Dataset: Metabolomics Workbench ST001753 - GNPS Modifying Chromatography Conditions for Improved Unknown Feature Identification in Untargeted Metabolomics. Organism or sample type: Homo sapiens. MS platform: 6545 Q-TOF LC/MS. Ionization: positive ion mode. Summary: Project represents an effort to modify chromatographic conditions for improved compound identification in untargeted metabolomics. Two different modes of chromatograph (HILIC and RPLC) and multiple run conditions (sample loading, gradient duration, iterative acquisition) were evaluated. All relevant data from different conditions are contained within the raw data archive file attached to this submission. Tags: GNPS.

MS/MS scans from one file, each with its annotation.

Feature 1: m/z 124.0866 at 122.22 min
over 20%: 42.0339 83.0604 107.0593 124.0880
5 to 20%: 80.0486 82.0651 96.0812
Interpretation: The ion is C6H10N3+.
Assigned peaks: 124.0880 precursor; 107.0593 C6H7N2+; 83.0604 C4H7N2+; 82.0651 C5H8N+; 80.0486 C5H6N+; 42.0339 C2H4N+

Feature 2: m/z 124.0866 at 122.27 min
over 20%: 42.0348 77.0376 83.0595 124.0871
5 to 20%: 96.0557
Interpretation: The ion is C6H10N3+. Class: Organonitrogen compounds.
Assigned peaks: 124.0871 precursor; 96.0557 C4H6N3+; 83.0595 C4H7N2+; 42.0348 C2H4N+

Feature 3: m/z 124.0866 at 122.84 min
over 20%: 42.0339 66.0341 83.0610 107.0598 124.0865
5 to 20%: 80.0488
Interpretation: The ion is C6H10N3+.
Assigned peaks: 124.0865 precursor; 107.0598 C6H7N2+; 83.0610 C4H7N2+; 80.0488 C5H6N+; 66.0341 C4H4N+; 42.0339 C2H4N+

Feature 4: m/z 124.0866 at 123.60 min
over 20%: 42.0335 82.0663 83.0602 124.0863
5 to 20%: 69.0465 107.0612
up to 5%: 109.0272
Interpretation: The ion is C6H10N3+.
Assigned peaks: 124.0863 precursor; 107.0612 C6H7N2+; 83.0602 C4H7N2+; 42.0335 C2H4N+

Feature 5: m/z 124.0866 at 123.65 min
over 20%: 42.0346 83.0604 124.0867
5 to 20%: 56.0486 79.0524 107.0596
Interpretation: The ion is C6H10N3+.
Assigned peaks: 124.0867 precursor; 107.0596 C6H7N2+; 83.0604 C4H7N2+; 56.0486 C3H6N+; 42.0346 C2H4N+

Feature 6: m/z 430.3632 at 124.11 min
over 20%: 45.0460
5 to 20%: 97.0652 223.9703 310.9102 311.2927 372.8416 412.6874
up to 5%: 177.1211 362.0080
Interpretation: No annotation.

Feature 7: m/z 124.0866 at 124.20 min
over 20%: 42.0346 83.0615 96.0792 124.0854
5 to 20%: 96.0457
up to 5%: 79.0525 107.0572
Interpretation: Unassigned.

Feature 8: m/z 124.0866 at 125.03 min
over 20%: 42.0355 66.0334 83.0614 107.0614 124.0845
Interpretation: No annotation.

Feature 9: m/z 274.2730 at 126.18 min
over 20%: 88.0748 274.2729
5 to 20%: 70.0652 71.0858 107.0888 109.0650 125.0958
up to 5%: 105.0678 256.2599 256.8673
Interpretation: The ion is C16H36NO2+. Class: Fatty Acyls.
Assigned peaks: 274.2729 precursor; 125.0958 C8H13O+; 71.0858 C5H11+

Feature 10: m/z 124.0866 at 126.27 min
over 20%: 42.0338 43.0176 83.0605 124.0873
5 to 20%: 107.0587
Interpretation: The ion is C6H10N3+.
Assigned peaks: 124.0873 precursor; 83.0605 C4H7N2+; 42.0338 C2H4N+

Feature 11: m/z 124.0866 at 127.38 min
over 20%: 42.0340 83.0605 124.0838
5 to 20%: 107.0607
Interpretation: The ion is C6H10N3+.
Assigned peaks: 107.0607 C6H7N2+; 83.0605 C4H7N2+; 42.0340 C2H4N+

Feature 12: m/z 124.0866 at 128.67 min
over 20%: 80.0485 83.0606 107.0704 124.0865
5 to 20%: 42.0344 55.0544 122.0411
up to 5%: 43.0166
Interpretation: The ion is C6H10N3+.
Assigned peaks: 124.0865 precursor; 83.0606 C4H7N2+; 80.0485 C5H6N+; 55.0544 C4H7+; 42.0344 C2H4N+

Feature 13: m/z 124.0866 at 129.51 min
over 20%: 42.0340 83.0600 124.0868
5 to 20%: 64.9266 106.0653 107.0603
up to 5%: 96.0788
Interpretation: The ion is C6H10N3+.
Assigned peaks: 124.0868 precursor; 107.0603 C6H7N2+; 83.0600 C4H7N2+; 42.0340 C2H4N+

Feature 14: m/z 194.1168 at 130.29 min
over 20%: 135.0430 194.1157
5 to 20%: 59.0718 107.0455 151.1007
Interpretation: The ion is C11H16NO2+.
Assigned peaks: 194.1157 precursor; 135.0430 C8H7O2+

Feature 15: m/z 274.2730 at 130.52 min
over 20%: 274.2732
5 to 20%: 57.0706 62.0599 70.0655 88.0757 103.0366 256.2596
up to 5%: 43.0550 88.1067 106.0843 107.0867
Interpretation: The ion is C16H36NO2+. Class: Fatty Acyls.
Assigned peaks: 274.2732 precursor; 57.0706 C4H9+; 43.0550 C3H7+

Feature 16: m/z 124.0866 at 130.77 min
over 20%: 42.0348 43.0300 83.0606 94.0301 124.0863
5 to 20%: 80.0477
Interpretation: The ion is C6H10N3+.
Assigned peaks: 124.0863 precursor; 83.0606 C4H7N2+; 42.0348 C2H4N+

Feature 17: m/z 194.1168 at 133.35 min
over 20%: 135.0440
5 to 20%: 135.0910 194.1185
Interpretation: The ion is C11H16NO2+.
Assigned peaks: 194.1185 precursor; 135.0440 C8H7O2+

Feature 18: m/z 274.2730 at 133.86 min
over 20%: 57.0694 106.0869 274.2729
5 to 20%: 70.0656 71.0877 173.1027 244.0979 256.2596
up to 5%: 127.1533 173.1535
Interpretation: C16H36NO2+; most likely C16H35NO2 as [M+H]+. No structure assigned.
Structure candidates, most likely first: Lauryldiethanolamine, CCCCCCCCCCCCN(CCO)CCO as [M+H]+ 0.30; Palmitic acid, CCCCCCCCCCCCCCCC(=O)O as [M+NH4]+ 0.05; other 0.65
Assigned peaks: 274.2729 precursor; 173.1535 C10H21O2+; 106.0869 C4H12NO2+; 70.0656 C4H8N+; 57.0694 C4H9+
